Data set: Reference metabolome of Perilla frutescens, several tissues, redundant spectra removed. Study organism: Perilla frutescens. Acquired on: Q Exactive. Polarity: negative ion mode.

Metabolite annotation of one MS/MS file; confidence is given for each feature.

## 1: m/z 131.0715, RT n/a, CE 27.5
131.0714 = 416 C6H11O3- (precursor), 113.0244 = 33, 101.0244 = 36, 87.0452 = 54 C4H7O2- loss of C2H4O, 86.0692 = 36, 85.0659 = 999 C5H9O- loss of CH2O2, 85.0295 = 180 C4H5O2- loss of C2H6O, 75.0089 = 36, 73.0295 = 333 C3H5O2- loss of C3H6O, 71.0138 = 163 C3H3O2- loss of C3H8O, 69.0344 = 42 C4H5O- loss of C2H6O2, 68.9981 = 21, 59.0139 = 131 C2H3O2- loss of C4H8O, 57.0344 = 60 C3H5O- loss of C3H6O2
Identity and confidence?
Ion formula C6H11O3-; adduct and structure open.

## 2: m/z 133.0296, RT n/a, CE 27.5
133.0296 = 999 C8H5O2- (precursor), 115.0191 = 32, 106.0385 = 13, 105.0348 = 109 C7H5O- loss of CO, 104.0268 = 21 C7H4O-•, 95.0504 = 37, 89.0397 = 26 C7H5- loss of CO2, 77.0398 = 34 C6H5- loss of C2O2, 65.0033 = 9 C4HO- loss of C4H4O
Annotation?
C8H5O2-; most likely C8H6O2 as [M-H]-. No structure assigned.
Candidates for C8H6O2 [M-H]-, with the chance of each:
2-hydroxybicyclo[4.2.0]octa-1(6),2,4-trien-7-one, O=C1Cc2c(O)cccc21, p=8%
Benzofuran-5-ol, Oc1ccc2occc2c1, p=3%
none of these, p=89%

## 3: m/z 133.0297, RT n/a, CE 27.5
133.0296 = 999 C8H5O2- (precursor), 123.0453 = 46, 121.0296 = 20, 115.0036 = 109, 107.0364 = 45, 106.0382 = 37, 105.0346 = 648 C7H5O- loss of CO, 104.0269 = 22, 95.0502 = 276, 93.0349 = 34, 92.0258 = 18, 89.0398 = 74 C7H5- loss of CO2, 77.0397 = 221 C6H5- loss of C2O2, 71.0138 = 85, 65.0033 = 39 C4HO- loss of C4H4O
Annotation?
C8H5O2-; most likely C8H6O2 as [M-H]-. No structure assigned.
Candidates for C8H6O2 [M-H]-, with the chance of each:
2-hydroxybicyclo[4.2.0]octa-1(6),2,4-trien-7-one, O=C1Cc2c(O)cccc21, p=9%
Benzofuran-5-ol, Oc1ccc2occc2c1, p=3%
none of these, p=88%

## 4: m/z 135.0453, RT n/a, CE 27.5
135.0453 = 999 C8H7O2- (precursor), 117.0343 = 14 C8H5O- loss of H2O, 108.0214 = 9 C6H4O2-•, 107.0503 = 61 C7H7O- loss of CO, 106.0427 = 17 C7H6O-•, 97.9779 = 7, 91.0552 = 7 C7H7- loss of CO2, 89.0394 = 14 C7H5- loss of CH2O2, 77.0902 = 8, 70.0482 = 17, 70.0442 = 17
What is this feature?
Ion formula C8H7O2-; adduct and structure open. Likely class: Phenols.

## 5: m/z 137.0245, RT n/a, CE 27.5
137.0245 = 999 C7H5O3- (precursor), 119.0139 = 13, 109.0298 = 45 C6H5O2- loss of CO, 108.0219 = 53 C6H4O2-•, 93.0346 = 77 C6H5O- loss of CO2, 91.0189 = 12, 81.0347 = 38 C5H5O- loss of C2O2, 65.0396 = 8 C5H5- loss of C2O3
What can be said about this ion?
Ion formula C7H5O3-; adduct and structure open.

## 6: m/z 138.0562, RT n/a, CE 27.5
138.0560 = 592 C7H8NO2- (precursor), 124.0363 = 53, 123.0327 = 999 C6H5NO2-•, 120.0455 = 21, 111.0089 = 72, 108.0219 = 62, 95.0503 = 41 C6H7O- loss of HNCO, 94.0380 = 97, 93.0345 = 30
Annotation?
C7H8NO2-; most likely C7H9NO2 as [M-H]-. No structure assigned.

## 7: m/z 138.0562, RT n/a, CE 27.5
138.0561 = 999 C7H8NO2- (precursor), 136.0046 = 16, 124.0359 = 36, 123.0327 = 681 C6H5NO2-•, 122.0251 = 18, 111.0089 = 128, 109.0250 = 19, 108.0218 = 276 C6H4O2-•, 94.0378 = 139, 94.0313 = 21, 93.0347 = 38 C6H5O- loss of CH3NO, 83.0140 = 27, 70.0738 = 48, 67.0189 = 34 C4H3O- loss of C3H5NO, 55.0188 = 27
Identity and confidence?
C7H8NO2-; most likely C7H9NO2 as [M-H]-. No structure assigned.

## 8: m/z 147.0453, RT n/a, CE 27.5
147.0453 = 999 C9H7O2- (precursor), 119.0503 = 172 C8H7O- loss of CO, 83.1186 = 59, 71.0138 = 191 C3H3O2- loss of C6H4, 61.9881 = 98, 59.0137 = 180 C2H3O2- loss of C7H4
Best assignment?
Ion formula C9H7O2-; adduct and structure open.

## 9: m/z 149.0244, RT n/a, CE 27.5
149.0244 = 976 C8H5O3- (precursor), 134.0376 = 22, 123.0453 = 49, 122.0330 = 52, 121.0296 = 999 C7H5O2- loss of CO, 105.0346 = 50 C7H5O- loss of CO2, 95.0503 = 191, 95.0140 = 259 C5H3O2- loss of C3H2O, 93.0346 = 367 C6H5O- loss of C2O2, 89.0244 = 34, 87.0089 = 37, 77.0397 = 249 C6H5- loss of C2O3, 72.9933 = 20, 67.0190 = 32, 65.0396 = 24, 65.0033 = 116 C4HO- loss of C4H4O2
What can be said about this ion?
Ion formula C8H5O3-; adduct and structure open.

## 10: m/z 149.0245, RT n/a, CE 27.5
149.0244 = 970 C8H5O3- (precursor), 123.0451 = 64, 122.0325 = 48, 121.0296 = 999 C7H5O2- loss of CO, 105.0341 = 38, 95.0502 = 166, 95.0139 = 295 C5H3O2- loss of C3H2O, 93.0346 = 409 C6H5O- loss of C2O2, 89.0244 = 62, 87.0088 = 43, 77.0397 = 328 C6H5- loss of C2O3, 72.9931 = 24, 67.0188 = 43 C4H3O- loss of C4H2O2, 65.0034 = 154 C4HO- loss of C4H4O2, 59.0135 = 22
Best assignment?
Ion formula C8H5O3-; adduct and structure open.

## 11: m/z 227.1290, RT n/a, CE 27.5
227.1293 = 28 C12H19O4- (precursor), 210.1216 = 49, 209.1183 = 999 C12H17O3- loss of H2O, 165.1285 = 42 C11H17O- loss of CH2O3, 163.1128 = 56 C11H15O- loss of CH2O2 + H2O, 84.0217 = 33, 83.0502 = 71 C5H7O- loss of C7H12O3, 80.0267 = 23
What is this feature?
Ion formula C12H19O4-; adduct and structure open.

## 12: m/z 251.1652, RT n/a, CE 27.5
251.1652 = 870 C15H23O3- (precursor), 233.1548 = 68 C15H21O2- loss of H2O, 193.1233 = 277 C12H17O2- loss of C3H6O, 191.1441 = 59 C13H19O- loss of C2H4O2, 189.1648 = 76 C14H21- loss of CH2O3, 167.1069 = 23, 100.0485 = 24, 99.0452 = 999 C5H7O2- loss of C10H16O, 83.0502 = 309 C5H7O- loss of C10H16O2, 79.9573 = 56, 57.0345 = 193 C3H5O- loss of C12H18O2
What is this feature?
Ion formula C15H23O3-; adduct and structure open.

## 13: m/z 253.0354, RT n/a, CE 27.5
138.0280 = 28, 137.0245 = 999 C7H5O3- loss of C4H4O4, 121.0296 = 34, 93.0346 = 500 C6H5O- loss of C5H4O6, 71.0138 = 66 C3H3O2- loss of C8H6O5, 59.0138 = 64 C2H3O2- loss of C9H6O5
What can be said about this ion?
C11H9O7-; most likely C11H10O7 as [M-H]-. No structure assigned. Likely class: Benzene and substituted derivatives.
Candidates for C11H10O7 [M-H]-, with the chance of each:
2-(4-hydroxybenzoyl)oxybutanedioic acid, O=C(O)CC(OC(=O)c1ccc(O)cc1)C(=O)O, p=10%
2-(2-hydroxybenzoyl)oxybutanedioic acid, O=C(O)CC(OC(=O)c1ccccc1O)C(=O)O (in silico), p=5%
none of these, p=85%

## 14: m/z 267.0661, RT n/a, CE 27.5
267.0661 = 985 C16H11O4- (precursor), 250.0634 = 184 C16H10O3-•, 249.0554 = 74 C16H9O3- loss of H2O, 239.0714 = 229 C15H11O3- loss of CO, 238.0638 = 40, 237.0555 = 54 C15H9O3- loss of CH2O, 223.0754 = 30, 222.0686 = 70, 221.0610 = 79 C15H9O2- loss of CH2O2, 211.0762 = 101 C14H11O2- loss of C2O2, 209.0610 = 43 C14H9O2- loss of C2H2O2, 197.0609 = 37, 193.0656 = 49 C14H9O- loss of C2H2O3, 159.0447 = 45 C10H7O2- loss of C6H4O2, 158.0375 = 38, 146.0377 = 31, 145.0296 = 90 C9H5O2- loss of C7H6O2, 135.0452 = 43 C8H7O2- loss of C8H4O2, 121.0295 = 77 C7H5O2- loss of C9H6O2, 117.0346 = 32, 109.0295 = 999 C6H5O2- loss of C10H6O2, 93.0346 = 59 C6H5O- loss of C10H6O3
Annotation?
Ion formula C16H11O4-; adduct and structure open.

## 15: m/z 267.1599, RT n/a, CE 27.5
267.1599 = 999 C15H23O4- (precursor), 250.0628 = 41, 249.1493 = 26 C15H21O3- loss of H2O, 249.0552 = 29, 239.0717 = 38, 168.1111 = 30, 167.1077 = 558 C10H15O2- loss of C5H8O2, 122.0374 = 25, 109.0296 = 102 C6H5O2- loss of C9H18O2, 99.0452 = 551 C5H7O2- loss of C10H16O2, 89.0244 = 39 C3H5O3- loss of C12H18O, 85.0660 = 114 C5H9O- loss of C10H14O3, 84.0216 = 58, 83.0502 = 76 C5H7O- loss of C10H16O3, 81.0346 = 267 C5H5O- loss of C10H18O3, 75.0087 = 30 C2H3O3- loss of C13H20O, 71.0501 = 106 C4H7O- loss of C11H16O3, 71.0138 = 45 C3H3O2- loss of C12H20O2, 69.9339 = 43, 69.0347 = 22, 59.0138 = 81 C2H3O2-, 57.0344 = 20
Annotation?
Ion formula C15H23O4-; adduct and structure open.

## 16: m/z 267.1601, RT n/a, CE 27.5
267.1601 = 999 C15H23O4- (precursor), 250.0630 = 11, 239.0707 = 9, 221.1546 = 57 C14H21O2- loss of CH2O2, 207.1389 = 10 C13H19O2- loss of C2H4O2, 205.1596 = 11 C14H21O- loss of CH2O3, 205.1234 = 30 C13H17O2- loss of C2H6O2, 203.1441 = 86 C14H19O- loss of CH2O2 + H2O, 187.1120 = 16, 137.0972 = 17 C9H13O- loss of C6H10O3, 135.1180 = 11 C10H15- loss of C5H8O4, 135.0453 = 9 C8H7O2- loss of C7H16O2, 129.0195 = 24 C5H5O4- loss of C10H18, 113.0245 = 12 C5H5O3- loss of C10H18O, 109.0294 = 19 C6H5O2- loss of C9H18O2, 99.0453 = 11 C5H7O2- loss of C10H16O2, 98.0374 = 39, 85.0295 = 21 C4H5O2- loss of C11H18O2, 71.0502 = 13 C4H7O- loss of C11H16O3, 71.0137 = 9 C3H3O2- loss of C12H20O2, 59.0138 = 9 C2H3O2-, 57.0345 = 13 C3H5O-
Annotation?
Ion formula C15H23O4-; adduct and structure open. Likely class: Prenol lipids.

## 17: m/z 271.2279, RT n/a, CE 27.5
271.2278 = 999 C16H31O3- (precursor), 269.2122 = 11, 253.2162 = 18, 225.2228 = 48 C15H29O- loss of CH2O2
Annotation?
Ion formula C16H31O3-; adduct and structure open. Likely class: Fatty Acyls.

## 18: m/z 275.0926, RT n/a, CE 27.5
275.0932 = 28 C15H15O5- (precursor), 231.1025 = 192 C14H15O3- loss of CO2, 213.0921 = 28, 202.0635 = 182 C12H10O3-•, 201.0558 = 100 C12H9O3- loss of C3H6O2, 188.0799 = 53, 187.0764 = 999 C12H11O2- loss of C3H4O3, 187.0417 = 40, 173.0607 = 76 C11H9O2- loss of C4H6O3, 172.0531 = 124 C11H8O2-•, 159.0451 = 47 C10H7O2- loss of C5H8O3, 158.0373 = 24
What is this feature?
C15H15O5-; most likely C15H16O5 as [M-H]-. No structure assigned.
Candidates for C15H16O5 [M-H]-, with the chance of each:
Ascochitine, CCC(C)c1occ2c(O)c(C(=O)O)c(=O)cc-2c1C, p=16%
CC(O)CC=CC1=CC2=CC(=O)C(C)(O)C(=O)C2=CO1, p=13%
none of these, p=71%

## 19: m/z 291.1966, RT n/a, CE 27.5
291.1965 = 999 C18H27O3- (precursor), 273.1864 = 50 C18H25O2- loss of H2O, 247.2069 = 31 C17H27O- loss of CO2, 229.1948 = 25, 223.1344 = 8 C13H19O3- loss of C5H8, 211.1343 = 26 C12H19O3- loss of C6H8, 209.1181 = 13 C12H17O3- loss of C6H10, 197.1181 = 32 C11H17O3- loss of C7H10, 185.1182 = 149 C10H17O3- loss of C8H10, 171.1027 = 37 C9H15O3- loss of C9H12, 147.0816 = 8 C10H11O- loss of C8H16O2, 125.0972 = 76 C8H13O- loss of C10H14O2, 123.0813 = 14 C8H11O- loss of C10H16O2, 121.1023 = 117 C9H13- loss of C9H14O3, 119.0866 = 42 C9H11- loss of C9H16O3, 97.0658 = 18 C6H9O- loss of C12H18O2, 93.0710 = 15 C7H9- loss of C11H18O3, 83.0498 = 8 C5H7O-, 71.0502 = 10 C4H7O-, 69.0345 = 7 C4H5O-, 59.0138 = 11 C2H3O2-, 57.0343 = 18 C3H5O-
What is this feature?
Ion formula C18H27O3-; adduct and structure open. Likely class: Fatty Acyls.

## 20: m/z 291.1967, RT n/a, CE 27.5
291.1965 = 999 C18H27O3- (precursor), 274.1905 = 5, 273.1859 = 67 C18H25O2- loss of H2O, 248.2090 = 10, 247.2307 = 9, 247.2066 = 106 C17H27O- loss of CO2, 245.1897 = 5, 191.1439 = 10 C13H19O- loss of C5H8O2, 176.1203 = 5, 175.1127 = 9 C12H15O- loss of C6H12O2, 166.1315 = 13, 165.1285 = 214 C11H17O- loss of C7H10O2, 163.1127 = 8, 151.1125 = 6, 150.1047 = 13, 148.0896 = 12, 143.8311 = 5, 125.0610 = 6, 119.0503 = 6, 97.0659 = 6, 59.0138 = 5
What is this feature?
Ion formula C18H27O3-; adduct and structure open.

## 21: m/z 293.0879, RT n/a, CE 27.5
233.0663 = 164 C9H13O7- loss of C2H4O2, 151.0402 = 54 C8H7O3- loss of C3H10O6, 149.0455 = 37, 134.0373 = 39, 131.0349 = 54 C5H7O4- loss of C6H10O5, 125.0244 = 383 C6H5O3- loss of C5H12O6, 115.0400 = 72 C5H7O3- loss of C6H10O6, 113.0248 = 52 C5H5O3- loss of C6H12O6, 101.0244 = 97 C4H5O3- loss of C7H12O6, 99.0088 = 124 C4H3O3- loss of C7H14O6, 97.0295 = 124 C5H5O2- loss of C6H12O7, 89.0244 = 999 C3H5O3-, 85.0296 = 100 C4H5O2-, 83.0139 = 52 C4H3O2-, 81.0345 = 56 C5H5O-, 75.0087 = 35, 73.0295 = 114 C3H5O2-, 72.9931 = 120 C2HO3-, 71.0138 = 851 C3H3O2-, 69.0346 = 99 C4H5O-, 59.0138 = 857 C2H3O2-, 58.0059 = 33
Best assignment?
Ion formula C11H17O9-; adduct and structure open. Likely class: Organooxygen compounds.

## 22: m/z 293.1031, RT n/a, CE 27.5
293.1031 = 222 C15H17O6- (precursor), 275.0925 = 58 C15H15O5- loss of H2O, 231.1025 = 142 C14H15O3- loss of CH2O3, 219.1025 = 260 C13H15O3- loss of C2H2O3, 213.0920 = 62 C14H13O2- loss of CH4O4, 205.0868 = 53 C12H13O3- loss of C3H4O3, 202.0637 = 48, 201.0921 = 60 C13H13O2- loss of C2H4O4, 190.0635 = 85, 187.0764 = 263 C12H11O2- loss of C3H6O4, 178.0271 = 79, 176.0478 = 39, 175.0763 = 44 C11H11O2- loss of C4H6O4, 175.0401 = 40 C10H7O3- loss of C5H10O3, 173.0606 = 35, 151.0401 = 30, 137.0245 = 36, 134.0374 = 33, 123.0453 = 77 C7H7O2- loss of C8H10O4, 121.0296 = 72 C7H5O2- loss of C8H12O4, 97.0659 = 112 C6H9O- loss of C9H8O5, 72.9931 = 999 C2HO3-
What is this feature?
Ion formula C15H17O6-; adduct and structure open.

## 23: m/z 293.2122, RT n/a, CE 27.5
293.2122 = 999 C18H29O3- (precursor), 276.2053 = 36, 275.2015 = 367 C18H27O2- loss of H2O, 236.1736 = 22, 236.1058 = 23, 235.1702 = 418 C15H23O2- loss of C3H6O, 231.9672 = 14, 231.2112 = 30, 223.1701 = 51 C14H23O2- loss of C4H6O, 221.1548 = 64 C14H21O2- loss of C4H8O, 220.1453 = 20, 209.1538 = 17, 191.1790 = 14, 160.8457 = 13, 113.0972 = 30 C7H13O- loss of C11H16O2, 71.0501 = 61 C4H7O-, 59.0137 = 51 C2H3O2-, 57.0343 = 19 C3H5O-
Annotation?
Ion formula C18H29O3-; adduct and structure open. Likely class: Fatty Acyls.

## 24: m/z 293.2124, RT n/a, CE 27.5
293.2121 = 999 C18H29O3- (precursor), 275.2011 = 18, 247.2071 = 25 C17H27O- loss of CH2O2, 236.1053 = 81, 224.1414 = 7, 221.1546 = 106 C14H21O2- loss of C4H8O, 220.1465 = 59 C14H20O2-•, 205.1230 = 13 C13H17O2- loss of C5H12O, 193.1592 = 10, 192.1151 = 12 C12H16O2-•, 191.1803 = 32 C14H23- loss of C4H6O3, 171.1024 = 9 C9H15O3- loss of C9H14, 153.1280 = 12 C10H17O- loss of C8H12O2, 139.1129 = 40 C9H15O- loss of C9H14O2, 125.0970 = 9 C8H13O- loss of C10H16O2, 113.0971 = 18 C7H13O- loss of C11H16O2, 96.9602 = 27, 83.0501 = 10 C5H7O-, 71.0138 = 14 C3H3O2-, 69.0347 = 6 C4H5O-, 59.0137 = 6 C2H3O2-, 57.0344 = 7 C3H5O-
What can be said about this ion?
Ion formula C18H29O3-; adduct and structure open.

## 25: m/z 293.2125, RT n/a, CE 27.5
293.2122 = 999 C18H29O3- (precursor), 276.2053 = 19, 275.2016 = 207 C18H27O2- loss of H2O, 237.1097 = 15, 236.1052 = 167, 231.2111 = 17, 222.1579 = 16, 221.1546 = 196 C14H21O2- loss of C4H8O, 220.1470 = 88 C14H20O2-•, 205.1224 = 15, 198.1214 = 25, 197.1183 = 355 C11H17O3- loss of C7H12, 193.1599 = 27 C13H21O- loss of C5H8O2, 192.1153 = 25, 169.1233 = 30 C10H17O2- loss of C8H12O, 151.1129 = 25 C10H15O- loss of C8H14O2, 136.0890 = 14, 123.0818 = 13, 96.9600 = 18, 71.0139 = 31 C3H3O2-, 61.9883 = 17, 59.0137 = 28 C2H3O2-
What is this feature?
Ion formula C18H29O3-; adduct and structure open. Likely class: Fatty Acyls.
